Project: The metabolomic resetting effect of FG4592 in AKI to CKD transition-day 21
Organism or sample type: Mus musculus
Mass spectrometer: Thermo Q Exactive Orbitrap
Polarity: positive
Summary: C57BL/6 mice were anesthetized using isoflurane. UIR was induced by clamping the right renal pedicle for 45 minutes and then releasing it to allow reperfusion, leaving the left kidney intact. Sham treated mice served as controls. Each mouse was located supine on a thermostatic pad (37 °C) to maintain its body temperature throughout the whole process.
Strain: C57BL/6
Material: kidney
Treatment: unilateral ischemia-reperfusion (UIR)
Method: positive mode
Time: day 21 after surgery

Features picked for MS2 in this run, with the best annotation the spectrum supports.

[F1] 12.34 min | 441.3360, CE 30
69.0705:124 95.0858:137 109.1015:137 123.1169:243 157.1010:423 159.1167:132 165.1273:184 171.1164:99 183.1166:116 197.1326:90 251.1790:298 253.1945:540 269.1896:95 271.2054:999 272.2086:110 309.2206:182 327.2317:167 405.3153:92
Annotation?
The ion is C29H45O3+. (p = 0.96).
Annotated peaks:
  m/z 69.0705 C5H9+
  m/z 95.0858 C7H11+
  m/z 109.1015 C8H13+
  m/z 123.1169 C9H15+
  m/z 157.1010 C12H13+
  m/z 159.1167 C12H15+
  m/z 165.1273 C11H17O+
  m/z 171.1164 C13H15+
  m/z 183.1166 C14H15+
  m/z 197.1326 C15H17+
  m/z 251.1790 C19H23+
  m/z 269.1896 C19H25O+
  m/z 271.2054 C19H27O+
  m/z 327.2317 C22H31O2+
  m/z 405.3153 C29H41O+ (2 H2O lost)

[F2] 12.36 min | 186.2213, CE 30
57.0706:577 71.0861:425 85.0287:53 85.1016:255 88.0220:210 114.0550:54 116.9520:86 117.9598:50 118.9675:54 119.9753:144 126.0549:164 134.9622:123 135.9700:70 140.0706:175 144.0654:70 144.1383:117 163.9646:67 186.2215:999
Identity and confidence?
The ion is C12H28N+. Likely class: Organonitrogen compounds. (p = 1.00).
Annotated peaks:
  m/z 57.0706 C4H9+
  m/z 71.0861 C5H11+
  m/z 85.1016 C6H13+
  m/z 186.2215 C12H28N+ (precursor)

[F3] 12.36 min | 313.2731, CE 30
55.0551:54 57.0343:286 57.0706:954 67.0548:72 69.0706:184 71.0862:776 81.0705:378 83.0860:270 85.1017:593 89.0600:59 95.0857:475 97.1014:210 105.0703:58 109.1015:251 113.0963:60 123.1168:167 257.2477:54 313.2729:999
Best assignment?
[M+H-H2O]+ of MG 16:0, C19H38O4. (p = 0.91).
Annotated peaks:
  m/z 55.0551 C4H7+
  m/z 57.0343 C3H5O+
  m/z 57.0706 C4H9+
  m/z 67.0548 C5H7+
  m/z 69.0706 C5H9+
  m/z 71.0862 C5H11+
  m/z 81.0705 C6H9+
  m/z 83.0860 C6H11+
  m/z 85.1017 C6H13+
  m/z 95.0857 C7H11+
  m/z 97.1014 C7H13+
  m/z 105.0703 C8H9+
  m/z 109.1015 C8H13+
  m/z 113.0963 C7H13O+
  m/z 123.1168 C9H15+
  m/z 257.2477 C16H33O2+ (C3H4O lost)
  m/z 313.2729 C19H37O3+ (precursor)

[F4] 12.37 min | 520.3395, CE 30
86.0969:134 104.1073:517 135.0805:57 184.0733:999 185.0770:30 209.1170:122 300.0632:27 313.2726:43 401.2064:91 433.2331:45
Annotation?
Fragments are those of a lysophosphatidylcholine. Mass fits LPC 18:2, C26H50NO7P, as [M+H]+. The chain is known only by its carbons and double bonds.
Annotated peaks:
  m/z 86.0969 C5H12N+
  m/z 104.1073 C5H14NO+
  m/z 135.0805 C9H11O+
  m/z 184.0733 C5H15NO4P+
  m/z 209.1170 C12H17O3+

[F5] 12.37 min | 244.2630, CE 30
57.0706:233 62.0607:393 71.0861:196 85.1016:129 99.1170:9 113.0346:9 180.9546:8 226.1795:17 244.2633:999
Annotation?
C15H34NO+; most likely C15H33NO as [M+H]+. No structure assigned. (p = 0.99).
Annotated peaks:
  m/z 57.0706 C4H9+
  m/z 62.0607 C2H8NO+
  m/z 71.0861 C5H11+
  m/z 85.1016 C6H13+
  m/z 244.2633 C15H34NO+ (precursor)
Ranked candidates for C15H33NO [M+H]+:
  2-(tridecan-2-ylamino)ethanol, CCCCCCCCCCCC(C)NCCO, p=0.16
  not listed, p=0.84

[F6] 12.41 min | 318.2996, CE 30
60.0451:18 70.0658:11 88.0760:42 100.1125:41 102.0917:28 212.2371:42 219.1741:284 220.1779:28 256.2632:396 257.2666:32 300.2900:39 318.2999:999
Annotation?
The ion is C18H40NO3+. (p = 1.00).
Annotated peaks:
  m/z 60.0451 C2H6NO+
  m/z 88.0760 C4H10NO+
  m/z 100.1125 C6H14N+
  m/z 102.0917 C5H12NO+
  m/z 212.2371 C14H30N+
  m/z 256.2632 C16H34NO+ (C2H6O2 lost)
  m/z 300.2900 C18H38NO2+ (H2O lost)
  m/z 318.2999 C18H40NO3+ (precursor)

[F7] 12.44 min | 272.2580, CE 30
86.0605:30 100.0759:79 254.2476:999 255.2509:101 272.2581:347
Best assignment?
The ion is C16H34NO2+. (p = 1.00).
Annotated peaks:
  m/z 100.0759 C5H10NO+
  m/z 254.2476 C16H32NO+ (H2O lost)
  m/z 272.2581 C16H34NO2+ (precursor)

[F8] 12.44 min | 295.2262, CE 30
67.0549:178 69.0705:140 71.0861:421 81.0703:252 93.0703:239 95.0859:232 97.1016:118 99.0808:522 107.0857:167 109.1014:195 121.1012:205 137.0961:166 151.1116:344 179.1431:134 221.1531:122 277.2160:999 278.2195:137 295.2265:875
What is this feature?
The ion is C18H31O3+. (p = 1.00).
Annotated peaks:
  m/z 67.0549 C5H7+
  m/z 69.0705 C5H9+
  m/z 71.0861 C5H11+
  m/z 81.0703 C6H9+
  m/z 93.0703 C7H9+
  m/z 95.0859 C7H11+
  m/z 97.1016 C7H13+
  m/z 99.0808 C6H11O+
  m/z 107.0857 C8H11+
  m/z 109.1014 C8H13+
  m/z 121.1012 C9H13+
  m/z 137.0961 C9H13O+
  m/z 151.1116 C10H15O+
  m/z 179.1431 C12H19O+
  m/z 221.1531 C14H21O2+ (C4H10O lost)
  m/z 277.2160 C18H29O2+ (H2O lost)
  m/z 295.2265 C18H31O3+ (precursor)

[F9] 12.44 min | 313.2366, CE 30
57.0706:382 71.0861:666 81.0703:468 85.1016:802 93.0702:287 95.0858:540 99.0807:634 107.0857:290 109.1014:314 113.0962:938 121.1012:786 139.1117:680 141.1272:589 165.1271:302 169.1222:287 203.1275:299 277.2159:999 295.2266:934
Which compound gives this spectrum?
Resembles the [M+H-H2O]+ spectrum of FA 18:1;O2 (m/z 297.2424); the precursor differs by +O. That gives C18H33O4+. Probably an extra oxygen (hydroxylated or oxidized form); the site is not known. Treat the relationship as a lead only.
Annotated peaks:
  m/z 57.0706 C4H9+
  m/z 71.0861 C5H11+
  m/z 81.0703 C6H9+
  m/z 85.1016 C6H13+
  m/z 93.0702 C7H9+
  m/z 95.0858 C7H11+
  m/z 99.0807 C6H11O+
  m/z 107.0857 C8H11+
  m/z 109.1014 C8H13+
  m/z 113.0962 C7H13O+
  m/z 121.1012 C9H13+
  m/z 139.1117 C9H15O+
  m/z 165.1271 C11H17O+
  m/z 169.1222 C10H17O2+
  m/z 277.2159 C18H29O2+ (2 H2O lost)
  m/z 295.2266 C18H31O3+ (H2O lost)

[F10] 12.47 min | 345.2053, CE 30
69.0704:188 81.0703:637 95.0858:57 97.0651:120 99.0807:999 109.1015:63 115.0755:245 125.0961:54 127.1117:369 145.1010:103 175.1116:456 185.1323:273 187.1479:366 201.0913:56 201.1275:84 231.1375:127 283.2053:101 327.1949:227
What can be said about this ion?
The ion is C21H29O4+. (p = 0.99).
Annotated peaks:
  m/z 69.0704 C5H9+
  m/z 81.0703 C6H9+
  m/z 95.0858 C7H11+
  m/z 97.0651 C6H9O+
  m/z 99.0807 C6H11O+
  m/z 109.1015 C8H13+
  m/z 115.0755 C6H11O2+
  m/z 125.0961 C8H13O+
  m/z 127.1117 C8H15O+
  m/z 145.1010 C11H13+
  m/z 175.1116 C12H15O+
  m/z 185.1323 C14H17+
  m/z 187.1479 C14H19+
  m/z 201.0913 C13H13O2+
  m/z 201.1275 C14H17O+
  m/z 231.1375 C15H19O2+
  m/z 283.2053 C20H27O+ (CH2O3 lost)

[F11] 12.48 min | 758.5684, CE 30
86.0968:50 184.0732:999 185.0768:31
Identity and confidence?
[M+H]+ of PC 34:2, C42H80NO8P (rule-based lipid annotation).
Annotated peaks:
  m/z 86.0968 C5H12N+
  m/z 184.0732 C5H15NO4P+

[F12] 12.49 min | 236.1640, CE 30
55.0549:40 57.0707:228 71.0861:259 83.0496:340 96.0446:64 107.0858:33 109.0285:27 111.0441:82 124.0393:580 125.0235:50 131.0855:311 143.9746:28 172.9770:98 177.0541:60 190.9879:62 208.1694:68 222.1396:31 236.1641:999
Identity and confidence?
The ion is C14H22NO2+. (p = 0.98).
Annotated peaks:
  m/z 55.0549 C4H7+
  m/z 57.0707 C4H9+
  m/z 71.0861 C5H11+
  m/z 83.0496 C5H7O+
  m/z 96.0446 C5H6NO+
  m/z 107.0858 C8H11+
  m/z 109.0285 C6H5O2+
  m/z 111.0441 C6H7O2+
  m/z 124.0393 C6H6NO2+
  m/z 131.0855 C10H11+
  m/z 208.1694 C13H22NO+ (CO lost)
  m/z 236.1641 C14H22NO2+ (precursor)

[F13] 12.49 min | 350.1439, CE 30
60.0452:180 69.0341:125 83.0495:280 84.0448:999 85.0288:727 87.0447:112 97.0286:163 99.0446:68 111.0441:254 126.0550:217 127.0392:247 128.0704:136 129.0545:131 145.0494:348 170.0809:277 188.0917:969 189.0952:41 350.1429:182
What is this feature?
The ion is C14H24NO9+. Likely class: Organooxygen compounds. (p = 1.00).
Annotated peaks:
  m/z 60.0452 C2H6NO+
  m/z 69.0341 C4H5O+
  m/z 83.0495 C5H7O+
  m/z 84.0448 C4H6NO+
  m/z 85.0288 C4H5O2+
  m/z 87.0447 C4H7O2+
  m/z 97.0286 C5H5O2+
  m/z 99.0446 C5H7O2+
  m/z 111.0441 C6H7O2+
  m/z 126.0550 C6H8NO2+
  m/z 127.0392 C6H7O3+
  m/z 128.0704 C6H10NO2+
  m/z 129.0545 C6H9O3+
  m/z 145.0494 C6H9O4+
  m/z 170.0809 C8H12NO3+
  m/z 188.0917 C8H14NO4+
  m/z 350.1429 C14H24NO9+ (precursor)

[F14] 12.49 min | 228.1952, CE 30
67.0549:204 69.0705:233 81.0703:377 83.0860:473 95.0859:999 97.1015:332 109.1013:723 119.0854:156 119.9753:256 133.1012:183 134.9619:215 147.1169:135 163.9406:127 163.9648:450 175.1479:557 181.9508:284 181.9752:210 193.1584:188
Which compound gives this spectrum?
The ion is C13H26NO2+. (p = 1.00).
Annotated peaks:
  m/z 67.0549 C5H7+
  m/z 69.0705 C5H9+
  m/z 81.0703 C6H9+
  m/z 83.0860 C6H11+
  m/z 95.0859 C7H11+
  m/z 97.1015 C7H13+
  m/z 109.1013 C8H13+
  m/z 119.0854 C9H11+
  m/z 133.1012 C10H13+ (C3H13NO2 lost)
  m/z 147.1169 C11H15+ (C2H11NO2 lost)
  m/z 175.1479 C13H19+ (2 H2O + NH3 lost)
  m/z 193.1584 C13H21O+ (H2O + NH3 lost)

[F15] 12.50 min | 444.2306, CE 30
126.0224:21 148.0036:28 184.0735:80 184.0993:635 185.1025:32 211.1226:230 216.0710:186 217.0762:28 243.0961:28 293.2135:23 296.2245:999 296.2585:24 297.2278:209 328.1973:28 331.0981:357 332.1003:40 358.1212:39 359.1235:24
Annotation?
Unknown.

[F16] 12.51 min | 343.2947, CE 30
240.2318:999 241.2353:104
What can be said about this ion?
The ion is C19H39N2O3+. Likely class: Carboxylic acids and derivatives. (p = 1.00).
Annotated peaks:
  m/z 240.2318 C15H30NO+

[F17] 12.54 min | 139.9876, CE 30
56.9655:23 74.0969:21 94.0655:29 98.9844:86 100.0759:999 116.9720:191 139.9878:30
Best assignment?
Unassigned.

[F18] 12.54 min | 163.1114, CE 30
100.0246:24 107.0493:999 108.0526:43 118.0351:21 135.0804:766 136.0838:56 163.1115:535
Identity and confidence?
The ion is C11H15O+. (p = 1.00).
Annotated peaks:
  m/z 107.0493 C7H7O+ (C4H8 lost)
  m/z 135.0804 C9H11O+ (C2H4 lost)
  m/z 163.1115 C11H15O+ (precursor)
Ranked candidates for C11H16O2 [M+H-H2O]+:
  1-(4-ethoxyphenyl)propan-1-ol, CCOc1ccc(C(O)CC)cc1, p=0.18
  not listed, p=0.82

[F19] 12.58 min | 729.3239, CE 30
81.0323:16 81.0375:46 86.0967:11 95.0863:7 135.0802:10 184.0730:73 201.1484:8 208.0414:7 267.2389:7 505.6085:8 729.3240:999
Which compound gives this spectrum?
Unknown.

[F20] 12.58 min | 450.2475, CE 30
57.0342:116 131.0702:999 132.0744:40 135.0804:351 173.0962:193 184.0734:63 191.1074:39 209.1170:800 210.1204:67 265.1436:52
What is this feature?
C24H36NO7+; most likely C24H32O7 as [M+NH4]+. No structure assigned. Likely class: Benzene and substituted derivatives. (p = 0.99).
Annotated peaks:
  m/z 57.0342 C3H5O+
  m/z 131.0702 C6H11O3+
  m/z 135.0804 C9H11O+
  m/z 173.0962 C12H13O+
  m/z 209.1170 C12H17O3+
  m/z 265.1436 C15H21O4+
Ranked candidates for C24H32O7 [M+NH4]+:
  CCC(=O)OCC(O)COc1ccc(C(C)(C)c2ccc(OCC(O)CO)cc2)cc1 (in silico), p=0.16
  CC(C)(c1ccc(OCC(O)COCC(O)CO)cc1)c1ccc(OCC2CO2)cc1, p=0.05
  not listed, p=0.79

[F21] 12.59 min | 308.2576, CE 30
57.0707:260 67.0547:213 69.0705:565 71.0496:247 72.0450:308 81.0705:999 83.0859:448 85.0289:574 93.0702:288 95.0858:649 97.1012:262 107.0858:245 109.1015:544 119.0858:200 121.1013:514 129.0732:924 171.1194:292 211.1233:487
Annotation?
The ion is C19H34NO2+. (p = 0.97).
Annotated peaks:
  m/z 57.0707 C4H9+
  m/z 67.0547 C5H7+
  m/z 69.0705 C5H9+
  m/z 71.0496 C4H7O+
  m/z 81.0705 C6H9+
  m/z 83.0859 C6H11+
  m/z 85.0289 C4H5O2+
  m/z 93.0702 C7H9+
  m/z 95.0858 C7H11+
  m/z 97.1012 C7H13+
  m/z 107.0858 C8H11+
  m/z 109.1015 C8H13+
  m/z 119.0858 C9H11+
  m/z 121.1013 C9H13+

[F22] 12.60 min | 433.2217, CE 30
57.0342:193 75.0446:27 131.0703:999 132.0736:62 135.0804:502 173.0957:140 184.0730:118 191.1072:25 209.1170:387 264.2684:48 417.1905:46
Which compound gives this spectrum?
C24H33O7+; most likely C24H32O7 as [M+H]+. No structure assigned. Likely class: Benzene and substituted derivatives. (p = 0.99).
Annotated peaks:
  m/z 57.0342 C3H5O+
  m/z 131.0703 C6H11O3+
  m/z 135.0804 C9H11O+
  m/z 173.0957 C12H13O+
  m/z 184.0730 C9H12O4+•
  m/z 209.1170 C12H17O3+
  m/z 417.1905 C23H29O7+ (CH4 lost)
Ranked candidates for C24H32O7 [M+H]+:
  CCC(=O)OCC(O)COc1ccc(C(C)(C)c2ccc(OCC(O)CO)cc2)cc1 (in silico), p=0.17
  not listed, p=0.83

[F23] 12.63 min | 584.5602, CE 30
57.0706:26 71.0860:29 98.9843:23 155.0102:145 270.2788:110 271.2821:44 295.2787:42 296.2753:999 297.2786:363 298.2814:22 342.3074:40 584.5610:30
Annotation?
Not annotated.

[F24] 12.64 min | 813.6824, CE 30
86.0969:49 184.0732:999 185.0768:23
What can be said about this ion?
SM 42:2;O2, C47H93N2O6P, [M+H]+; sphingomyelin by its class-specific fragments.
Annotated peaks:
  m/z 86.0969 C5H12N+
  m/z 184.0732 C5H15NO4P+

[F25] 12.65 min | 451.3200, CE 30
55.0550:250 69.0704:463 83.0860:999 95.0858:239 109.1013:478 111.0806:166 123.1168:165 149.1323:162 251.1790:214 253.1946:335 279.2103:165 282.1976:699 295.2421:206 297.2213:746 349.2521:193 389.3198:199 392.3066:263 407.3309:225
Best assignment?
The ion is C30H43O3+. (p = 0.97).
Annotated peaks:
  m/z 55.0550 C4H7+
  m/z 69.0704 C5H9+
  m/z 83.0860 C6H11+
  m/z 95.0858 C7H11+
  m/z 109.1013 C8H13+
  m/z 111.0806 C7H11O+
  m/z 123.1168 C9H15+
  m/z 149.1323 C11H17+
  m/z 251.1790 C19H23+
  m/z 253.1946 C19H25+
  m/z 282.1976 C20H26O+•
  m/z 295.2421 C22H31+
  m/z 297.2213 C21H29O+
  m/z 389.3198 C29H41+ (CH2O3 lost)
  m/z 407.3309 C29H43O+ (CO2 lost)

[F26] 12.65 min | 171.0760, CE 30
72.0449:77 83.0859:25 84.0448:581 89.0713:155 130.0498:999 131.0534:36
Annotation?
The ion is C7H11N2O3+. (p = 0.99).
Annotated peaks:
  m/z 72.0449 C3H6NO+ (C4H5NO2 lost)
  m/z 84.0448 C4H6NO+ (C3H5NO2 lost)
  m/z 89.0713 C3H9N2O+ (C4H2O2 lost)
  m/z 130.0498 C5H8NO3+ (C2H3N lost)

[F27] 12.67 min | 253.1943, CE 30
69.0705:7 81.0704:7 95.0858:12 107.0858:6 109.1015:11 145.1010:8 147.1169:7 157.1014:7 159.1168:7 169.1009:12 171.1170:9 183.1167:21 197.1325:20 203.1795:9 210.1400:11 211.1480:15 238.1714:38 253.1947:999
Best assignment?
The ion is C19H25+. (p = 0.98).
Annotated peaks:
  m/z 69.0705 C5H9+
  m/z 81.0704 C6H9+
  m/z 95.0858 C7H11+
  m/z 107.0858 C8H11+
  m/z 109.1015 C8H13+
  m/z 145.1010 C11H13+
  m/z 147.1169 C11H15+
  m/z 157.1014 C12H13+ (C7H12 lost)
  m/z 159.1168 C12H15+ (C7H10 lost)
  m/z 169.1009 C13H13+ (C6H12 lost)
  m/z 171.1170 C13H15+ (C6H10 lost)
  m/z 183.1167 C14H15+ (C5H10 lost)
  m/z 197.1325 C15H17+ (C4H8 lost)
  m/z 203.1795 C15H23+ (C4H2 lost)
  m/z 210.1400 C16H18+•
  m/z 211.1480 C16H19+ (C3H6 lost)
  m/z 238.1714 C18H22+•
  m/z 253.1947 C19H25+ (precursor)

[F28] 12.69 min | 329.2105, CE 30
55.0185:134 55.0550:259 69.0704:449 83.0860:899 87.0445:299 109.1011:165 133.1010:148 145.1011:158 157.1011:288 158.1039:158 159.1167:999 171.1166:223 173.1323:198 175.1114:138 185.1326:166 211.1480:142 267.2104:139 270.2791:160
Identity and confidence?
The ion is C21H29O3+. (p = 0.97).
Annotated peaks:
  m/z 55.0185 C3H3O+
  m/z 55.0550 C4H7+
  m/z 69.0704 C5H9+
  m/z 83.0860 C6H11+
  m/z 87.0445 C4H7O2+
  m/z 109.1011 C8H13+
  m/z 133.1010 C10H13+
  m/z 145.1011 C11H13+
  m/z 157.1011 C12H13+
  m/z 159.1167 C12H15+
  m/z 171.1166 C13H15+
  m/z 173.1323 C13H17+
  m/z 175.1114 C12H15O+
  m/z 185.1326 C14H17+
  m/z 211.1480 C16H19+
  m/z 267.2104 C20H27+ (CH2O3 lost)

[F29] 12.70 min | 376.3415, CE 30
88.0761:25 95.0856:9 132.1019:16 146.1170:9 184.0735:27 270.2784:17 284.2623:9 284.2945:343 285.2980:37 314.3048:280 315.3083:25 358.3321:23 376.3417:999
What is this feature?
The ion is C21H46NO4+. (p = 0.99).
Annotated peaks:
  m/z 88.0761 C4H10NO+
  m/z 132.1019 C6H14NO2+
  m/z 284.2945 C18H38NO+ (C3H8O3 lost)
  m/z 358.3321 C21H44NO3+ (H2O lost)
  m/z 376.3417 C21H46NO4+ (precursor)
